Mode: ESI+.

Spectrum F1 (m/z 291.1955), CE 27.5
55.0552 4
67.0552 4
81.0706 6 C6H9+
91.0548 4
93.0704 11 C7H9+
95.0862 9 C7H11+
105.0703 6 C8H9+
109.0654 4 C7H9O+
111.0809 36 C7H11O+
119.0859 6 C9H11+
121.1016 5 C9H13+
123.0807 31 C8H11O+
133.1014 4 C10H13+
135.0804 4 C9H11O+
151.0755 100 C9H11O2+
179.1067 5 C11H15O2+
189.1274 26 C13H17O+
197.1174 15 C11H17O3+
207.1381 64 C13H19O2+
217.1226 4 C14H17O2+
273.1846 5 C18H25O2+
291.1955 52 precursor
What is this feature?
Ion formula C18H27O3+; adduct and structure open.

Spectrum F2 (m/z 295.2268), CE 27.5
55.0187 51 C3H3O+
55.0551 36 C4H7+
67.0551 41 C5H7+
69.0707 22 C5H9+
71.0863 18 C5H11+
79.0549 29 C6H7+
81.0706 54 C6H9+
83.0863 22 C6H11+
91.0548 29 C7H7+
93.0705 34 C7H9+
95.0861 36 C7H11+
97.0654 17 C6H9O+
105.0702 21 C8H9+
107.0860 23 C8H11+
109.1016 20 C8H13+
111.0809 62 C7H11O+
121.1015 18 C9H13+
133.1012 23 C10H13+
151.1117 19 C10H15O+
165.1275 23 C11H17O+
277.2163 100 C18H29O2+
295.2275 57 precursor
What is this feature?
Ion formula C18H31O3+; adduct and structure open.

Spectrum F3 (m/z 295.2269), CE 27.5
55.0552 12 C4H7+
67.0551 23 C5H7+
69.0708 19 C5H9+
79.0550 17 C6H7+
81.0706 28 C6H9+
83.0863 8 C6H11+
91.0549 11 C7H7+
93.0705 29 C7H9+
95.0862 25 C7H11+
97.0654 8 C6H9O+
105.0704 12 C8H9+
107.0860 21 C8H11+
109.1017 10 C8H13+
119.0857 11 C9H11+
121.1015 15 C9H13+
133.1015 8 C10H13+
135.1170 20 C10H15+
147.1169 8 C11H15+
149.1328 9 C11H17+
259.2061 20 C18H27O+
277.2165 100 C18H29O2+
295.2282 17 precursor
Which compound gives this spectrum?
Ion formula C18H31O3+; adduct and structure open.

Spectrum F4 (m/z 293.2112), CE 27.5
55.0551 44 C4H7+
67.0551 24 C5H7+
69.0707 13 C5H9+
79.0549 33 C6H7+
81.0706 25 C6H9+
83.0862 25 C6H11+
91.0548 16 C7H7+
93.0705 26 C7H9+
95.0497 100 C6H7O+
95.0861 14 C7H11+
97.1017 22 C7H13+
105.0703 17 C8H9+
107.0860 29 C8H11+
119.0858 16 C9H11+
125.0963 21 C8H13O+
145.1013 16 C11H13+
149.0963 44 C10H13O+
163.1119 29 C11H15O+
189.1123 16
223.1330 60 C13H19O3+
275.2007 66 C18H27O2+
293.2112 60 precursor
What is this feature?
Ion formula C18H29O3+; adduct and structure open.

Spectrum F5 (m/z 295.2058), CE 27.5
67.0551 18 C5H7+
79.0550 28 C6H7+
81.0706 44 C6H9+
91.0549 31 C7H7+
93.0705 52 C7H9+
95.0498 31 C6H7O+
95.0861 28 C7H11+
105.0704 54 C8H9+
107.0860 22 C8H11+
119.0859 53 C9H11+
121.1015 23 C9H13+
131.0858 28 C10H11+
133.1014 100 C10H13+
143.0856 30 C11H11+
145.1013 39 C11H13+
157.1013 40 C12H13+
158.1091 25 C12H14+•
159.1171 23 C12H15+
171.1169 33 C13H15+
173.1327 79 C13H17+
199.1483 21 C15H19+
295.2053 46 precursor
Best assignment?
Ion formula C21H27O+; adduct and structure open.

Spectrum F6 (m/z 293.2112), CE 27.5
55.0551 15 C4H7+
67.0551 29 C5H7+
69.0707 12 C5H9+
79.0550 33 C6H7+
81.0706 100 C6H9+
83.0863 11 C6H11+
91.0548 19 C7H7+
93.0705 19 C7H9+
95.0498 14 C6H7O+
95.0862 19 C7H11+
105.0703 24 C8H9+
107.0860 13 C8H11+
109.0652 40 C7H9O+
109.1016 9 C8H13+
119.0859 21 C9H11+
121.1015 9 C9H13+
133.1015 17 C10H13+
145.1011 8 C11H13+
147.1169 15 C11H15+
163.1120 8 C11H15O+
275.2008 58 C18H27O2+
293.2114 36 precursor
Identity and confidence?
Ion formula C18H29O3+; adduct and structure open. Class: Fatty Acyls.

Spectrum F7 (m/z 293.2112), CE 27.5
55.0551 22 C4H7+
67.0551 32 C5H7+
79.0550 24 C6H7+
81.0706 36 C6H9+
83.0863 17 C6H11+
91.0548 24 C7H7+
93.0705 26 C7H9+
95.0498 20 C6H7O+
95.0862 23 C7H11+
105.0704 27 C8H9+
107.0860 23 C8H11+
109.1015 19 C8H13+
119.0859 22 C9H11+
121.1014 16 C9H13+
133.1015 26 C10H13+
145.1013 18 C11H13+
149.0963 22 C10H13O+
163.1118 22 C11H15O+
239.1793 14 C18H23+
257.1904 17 C18H25O+
275.2007 100 C18H27O2+
293.2114 49 precursor
Which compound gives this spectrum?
Ion formula C18H29O3+; adduct and structure open. Class: Fatty Acyls.

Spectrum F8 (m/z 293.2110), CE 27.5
55.0551 5 C4H7+
67.0550 11 C5H7+
79.0549 27 C6H7+
81.0705 100 C6H9+
91.0548 12 C7H7+
93.0704 9 C7H9+
95.0496 5 C6H7O+
95.0861 6 C7H11+
97.0652 4
105.0703 10 C8H9+
107.0859 8 C8H11+
109.0652 58 C7H9O+
109.1014 6 C8H13+
119.0857 10 C9H11+
121.1015 4 C9H13+
133.1013 10 C10H13+
147.1168 13 C11H15+
149.0961 5 C10H13O+
175.1119 5 C12H15O+
193.1224 6 C12H17O2+
275.2005 34 C18H27O2+
293.2111 42 precursor
What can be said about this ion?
Ion formula C18H29O3+; adduct and structure open. Class: Fatty Acyls.

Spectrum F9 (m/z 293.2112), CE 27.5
55.0552 19 C4H7+
67.0551 20 C5H7+
69.0707 8 C5H9+
79.0550 19 C6H7+
81.0706 29 C6H9+
83.0863 10 C6H11+
91.0549 11 C7H7+
93.0705 13 C7H9+
95.0498 100 C6H7O+
95.0861 15 C7H11+
105.0704 11 C8H9+
107.0496 9 C7H7O+
107.0860 13 C8H11+
109.0653 10 C7H9O+
109.1017 8 C8H13+
119.0860 11 C9H11+
145.1013 9 C11H13+
149.0963 18 C10H13O+
163.1120 22 C11H15O+
223.1330 35 C13H19O3+
275.2010 29 C18H27O2+
293.2115 78 precursor
Best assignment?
Ion formula C18H29O3+; adduct and structure open.

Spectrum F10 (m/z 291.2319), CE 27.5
55.0551 19 C4H7+
67.0551 35 C5H7+
69.0707 16 C5H9+
79.0549 76 C6H7+
81.0706 48 C6H9+
83.0862 9 C6H11+
91.0548 26 C7H7+
93.0705 100 C7H9+
95.0861 30 C7H11+
105.0703 18 C8H9+
107.0860 54 C8H11+
109.1016 16 C8H13+
119.0859 17 C9H11+
121.1015 48 C9H13+
133.1010 13 C10H13+
135.1170 61 C10H15+
147.1170 11 C11H15+
149.1325 32 C11H17+
163.1483 12 C12H19+
241.1940 7
259.2054 10 C18H27O+
291.2314 80 precursor
Annotation?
Ion formula C19H31O2+; adduct and structure open. Class: Fatty Acyls.

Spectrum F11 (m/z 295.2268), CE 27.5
55.0188 14 C3H3O+
55.0551 85 C4H7+
67.0551 47 C5H7+
69.0707 21 C5H9+
79.0550 22 C6H7+
81.0706 43 C6H9+
83.0862 100 C6H11+
91.0548 36 C7H7+
93.0705 28 C7H9+
95.0861 22 C7H11+
105.0703 23 C8H9+
107.0860 16 C8H11+
111.0809 28 C7H11O+
119.0859 17 C9H11+
121.1016 13 C9H13+
133.1014 35 C10H13+
139.1117 16 C9H15O+
147.1169 26 C11H15+
149.1326 28 C11H17+
165.1277 18 C11H17O+
259.2061 13 C18H27O+
277.2164 58 C18H29O2+
Best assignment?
Ion formula C18H31O3+; adduct and structure open.

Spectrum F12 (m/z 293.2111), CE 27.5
55.0551 18 C4H7+
67.0551 99 C5H7+
79.0549 27 C6H7+
81.0706 100 C6H9+
91.0549 22 C7H7+
93.0704 32 C7H9+
95.0861 92 C7H11+
105.0703 20 C8H9+
107.0860 24 C8H11+
109.1016 41 C8H13+
119.0859 26 C9H11+
121.1017 20 C9H13+
123.1170 18 C9H15+
131.0858 17 C10H11+
133.1012 17 C10H13+
145.1012 15 C11H13+
149.0962 21 C10H13O+
163.1119 17 C11H15O+
239.1801 16 C18H23+
257.1901 20 C18H25O+
275.2007 97 C18H27O2+
293.2118 15 precursor
Annotation?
Ion formula C18H29O3+; adduct and structure open. Class: Fatty Acyls.

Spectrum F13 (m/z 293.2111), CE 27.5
55.0551 12 C4H7+
67.0551 29 C5H7+
69.0707 15 C5H9+
79.0550 17 C6H7+
81.0706 33 C6H9+
91.0549 14 C7H7+
93.0704 16 C7H9+
95.0498 20 C6H7O+
95.0862 22 C7H11+
105.0704 17 C8H9+
107.0861 16 C8H11+
109.0652 11 C7H9O+
109.1016 100 C8H13+
119.0859 37 C9H11+
121.1016 14 C9H13+
127.1120 19 C8H15O+
137.0599 14 C8H9O2+
159.1169 29 C12H15+
199.1485 14 C15H19+
217.1588 13 C15H21O+
275.2008 36 C18H27O2+
293.2114 21 precursor
Identity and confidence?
Ion formula C18H29O3+; adduct and structure open.

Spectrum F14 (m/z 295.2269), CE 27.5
55.0551 20 C4H7+
67.0551 47 C5H7+
69.0707 19 C5H9+
71.0864 42 C5H11+
79.0550 39 C6H7+
81.0706 49 C6H9+
91.0548 27 C7H7+
93.0705 58 C7H9+
95.0499 13 C6H7O+
95.0861 38 C7H11+
99.0810 28 C6H11O+
105.0704 19 C8H9+
107.0860 30 C8H11+
109.1018 15 C8H13+
119.0858 18 C9H11+
121.1015 27 C9H13+
133.1015 11 C10H13+
135.1171 37 C10H15+
149.1329 11 C11H17+
151.1118 16 C10H15O+
179.1433 100 C12H19O+
277.2164 56 C18H29O2+
What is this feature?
C18H31O3+; most likely C18H30O3 as [M+H]+. No structure assigned.

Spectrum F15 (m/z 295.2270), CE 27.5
55.0188 21 C3H3O+
55.0552 34 C4H7+
67.0551 37 C5H7+
69.0708 23 C5H9+
79.0549 21 C6H7+
81.0342 15 C5H5O+
81.0706 39 C6H9+
83.0863 35 C6H11+
91.0549 22 C7H7+
93.0705 27 C7H9+
95.0499 15 C6H7O+
95.0862 27 C7H11+
97.0654 15 C6H9O+
105.0703 20 C8H9+
107.0860 18 C8H11+
119.0859 13 C9H11+
121.1015 16 C9H13+
133.1013 14 C10H13+
147.1167 16 C11H15+
165.1278 25 C11H17O+
277.2166 76 C18H29O2+
295.2277 100 precursor
Annotation?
C18H31O3+; most likely C18H30O3 as [M+H]+. No structure assigned.
Structure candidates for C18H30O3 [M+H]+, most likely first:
  8-(5-hexylfuran-2-yl)octanoic acid, CCCCCCc1ccc(CCCCCCCC(=O)O)o1: 0.20
  other: 0.80

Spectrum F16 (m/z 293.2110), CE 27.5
55.0551 55 C4H7+
67.0551 28 C5H7+
79.0549 36 C6H7+
81.0706 29 C6H9+
83.0862 28 C6H11+
91.0547 20 C7H7+
93.0705 26 C7H9+
95.0497 100 C6H7O+
95.0861 13 C7H11+
97.1018 22 C7H13+
105.0704 15 C8H9+
107.0860 37 C8H11+
119.0859 15 C9H11+
125.0964 24 C8H13O+
131.0856 13 C10H11+
145.1014 16 C11H13+
149.0963 49 C10H13O+
163.1118 27 C11H15O+
189.1124 17
223.1329 52 C13H19O3+
275.2007 77 C18H27O2+
293.2112 75 precursor
Best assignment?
Ion formula C18H29O3+; adduct and structure open.

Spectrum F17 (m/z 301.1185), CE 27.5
55.0188 6 C3H3O+
67.0551 5 C5H7+
81.0706 4 C6H9+
93.0705 5 C7H9+
105.0704 4 C8H9+
197.0707 8 C12H9N2O+
198.0789 14 C12H10N2O+•
210.0920 5 C14H12NO+
211.0871 6 C13H11N2O+
212.0933 12
213.1028 20 C13H13N2O+
225.0663 13 C13H9N2O2+
226.0740 39 C13H10N2O2+•
227.1178 10 C14H15N2O+
229.0975 17 C13H13N2O2+
239.0816 5 C14H11N2O2+
240.0896 19 C14H12N2O2+•
241.0974 100 C14H13N2O2+
255.1130 32 C15H15N2O2+
265.1801 6
283.1079 94 C16H15N2O3+
301.1160 18 precursor
Identity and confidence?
C16H17N2O4+; most likely C16H16N2O4 as [M+H]+. No structure assigned.
Structure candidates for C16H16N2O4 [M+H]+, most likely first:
  C=CC1=C(C)C(=CC2=NC(=O)C(CCC(=O)O)=C2C)NC1=O: 0.15
  other: 0.85

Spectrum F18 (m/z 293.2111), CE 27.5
55.0551 18 C4H7+
67.0551 17 C5H7+
69.0707 8 C5H9+
79.0550 16 C6H7+
81.0342 8 C5H5O+
81.0706 21 C6H9+
83.0863 12 C6H11+
91.0549 10 C7H7+
93.0705 14 C7H9+
95.0497 100 C6H7O+
95.0861 10 C7H11+
105.0703 9 C8H9+
107.0495 8 C7H7O+
107.0861 12 C8H11+
119.0859 8 C9H11+
145.1012 11 C11H13+
149.0962 16 C10H13O+
151.1119 12 C10H15O+
163.1118 20 C11H15O+
223.1329 37 C13H19O3+
275.2010 24 C18H27O2+
293.2117 73 precursor
What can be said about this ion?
Ion formula C18H29O3+; adduct and structure open. Class: Fatty Acyls.

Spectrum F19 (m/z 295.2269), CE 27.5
55.0551 27 C4H7+
67.0551 47 C5H7+
69.0707 33 C5H9+
79.0550 31 C6H7+
81.0342 58 C5H5O+
81.0706 46 C6H9+
83.0499 14 C5H7O+
85.1018 13 C6H13+
91.0548 21 C7H7+
93.0705 33 C7H9+
95.0498 34 C6H7O+
95.0861 19 C7H11+
105.0703 21 C8H9+
107.0860 23 C8H11+
109.1018 14 C8H13+
113.0965 13 C7H13O+
133.1014 13 C10H13+
147.1167 13 C11H15+
151.1119 37 C10H15O+
165.1276 18 C11H17O+
277.2165 100 C18H29O2+
295.2293 30 precursor
What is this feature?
Ion formula C18H31O3+; adduct and structure open.

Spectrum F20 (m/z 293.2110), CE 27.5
55.0551 17 C4H7+
67.0551 30 C5H7+
69.0707 14 C5H9+
79.0549 35 C6H7+
81.0706 100 C6H9+
91.0548 23 C7H7+
93.0704 21 C7H9+
95.0497 29 C6H7O+
95.0860 19 C7H11+
105.0703 23 C8H9+
107.0860 17 C8H11+
109.0652 45 C7H9O+
109.1016 10 C8H13+
119.0859 26 C9H11+
123.0807 12 C8H11O+
131.0858 11 C10H11+
133.1013 21 C10H13+
145.1013 12 C11H13+
147.1170 17 C11H15+
149.0963 19 C10H13O+
275.2007 68 C18H27O2+
293.2113 58 precursor
What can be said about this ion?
Ion formula C18H29O3+; adduct and structure open. Class: Fatty Acyls.

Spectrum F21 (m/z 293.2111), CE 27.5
55.0551 21 C4H7+
67.0551 34 C5H7+
69.0707 18 C5H9+
79.0550 34 C6H7+
81.0706 54 C6H9+
83.0862 12 C6H11+
91.0548 27 C7H7+
93.0704 30 C7H9+
95.0861 24 C7H11+
97.0654 14 C6H9O+
105.0703 30 C8H9+
107.0860 39 C8H11+
109.0652 14 C7H9O+
109.1016 15 C8H13+
119.0858 27 C9H11+
121.1015 14 C9H13+
133.1014 20 C10H13+
145.1011 14 C11H13+
147.1170 16 C11H15+
257.1899 13 C18H25O+
275.2007 100 C18H27O2+
293.2112 32 precursor
Best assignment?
C18H29O3+; most likely C18H28O3 as [M+H]+. No structure assigned. Class: Fatty Acyls.

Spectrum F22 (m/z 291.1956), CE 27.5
67.0551 25 C5H7+
79.0549 21 C6H7+
81.0706 23 C6H9+
93.0705 26 C7H9+
95.0861 45 C7H11+
105.0705 20 C8H9+
107.0497 22 C7H7O+
109.1017 74 C8H13+
111.0809 34 C7H11O+
119.0860 24 C9H11+
123.0807 36 C8H11O+
135.0807 25 C9H11O+
137.0964 38 C9H13O+
145.1014 41 C11H13+
151.0756 86 C9H11O2+
189.1275 29 C13H17O+
191.1432 25 C13H19O+
197.1173 20 C11H17O3+
207.1382 66 C13H19O2+
233.1538 100 C15H21O2+
273.1849 22 C18H25O2+
291.1957 81 precursor
Best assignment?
Ion formula C18H27O3+; adduct and structure open.

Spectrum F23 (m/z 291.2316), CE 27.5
55.0551 17 C4H7+
67.0551 35 C5H7+
69.0707 17 C5H9+
79.0550 70 C6H7+
81.0705 40 C6H9+
83.0863 8 C6H11+
91.0548 26 C7H7+
93.0705 100 C7H9+
95.0861 32 C7H11+
105.0704 19 C8H9+
107.0860 53 C8H11+
109.1015 15 C8H13+
119.0858 15 C9H11+
121.1015 41 C9H13+
133.1014 14 C10H13+
135.1169 54 C10H15+
147.1167 10 C11H15+
149.1327 29 C11H17+
161.1326 6 C12H17+
163.1482 9 C12H19+
259.2057 10 C18H27O+
291.2319 72 precursor
Annotation?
Ion formula C19H31O2+; adduct and structure open. Class: Fatty Acyls.

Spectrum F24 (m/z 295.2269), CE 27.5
55.0551 25 C4H7+
57.0708 27 C4H9+
67.0551 35 C5H7+
69.0707 24 C5H9+
79.0550 25 C6H7+
81.0343 17 C5H5O+
81.0706 37 C6H9+
85.1019 58 C6H13+
91.0549 28 C7H7+
93.0705 23 C7H9+
95.0498 18 C6H7O+
95.0861 31 C7H11+
105.0704 25 C8H9+
107.0497 17 C7H7O+
107.0861 19 C8H11+
109.1019 16 C8H13+
113.0965 78 C7H13O+
119.0859 15 C9H11+
133.1012 15 C10H13+
165.1277 55 C11H17O+
277.2164 78 C18H29O2+
295.2274 100 precursor
Best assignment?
Ion formula C18H31O3+; adduct and structure open.
Structure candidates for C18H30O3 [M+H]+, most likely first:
  8-(5-hexylfuran-2-yl)octanoic acid, CCCCCCc1ccc(CCCCCCCC(=O)O)o1: 0.23
  other: 0.77

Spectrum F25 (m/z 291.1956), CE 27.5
55.0552 49 C4H7+
67.0551 23 C5H7+
71.0500 60 C4H7O+
81.0707 36 C6H9+
83.0862 34 C6H11+
91.0549 25 C7H7+
93.0705 41 C7H9+
95.0496 22 C6H7O+
95.0861 32 C7H11+
99.0446 51 C5H7O2+
105.0703 18 C8H9+
107.0860 46 C8H11+
109.0653 56 C7H9O+
111.0809 65 C7H11O+
119.0859 32 C9H11+
121.1015 24 C9H13+
123.0809 26 C8H11O+
135.0805 19 C9H11O+
135.1171 27 C10H15+
145.1014 18 C11H13+
191.1070 37 C12H15O2+
291.1961 100 precursor
What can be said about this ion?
Ion formula C18H27O3+; adduct and structure open.

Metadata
Species named by the depositors: Begonia cucullata
Mass spectrometer: Q Exactive
Title: Reference metabolome of Begonia cucullata, several tissues, redundant spectra removed
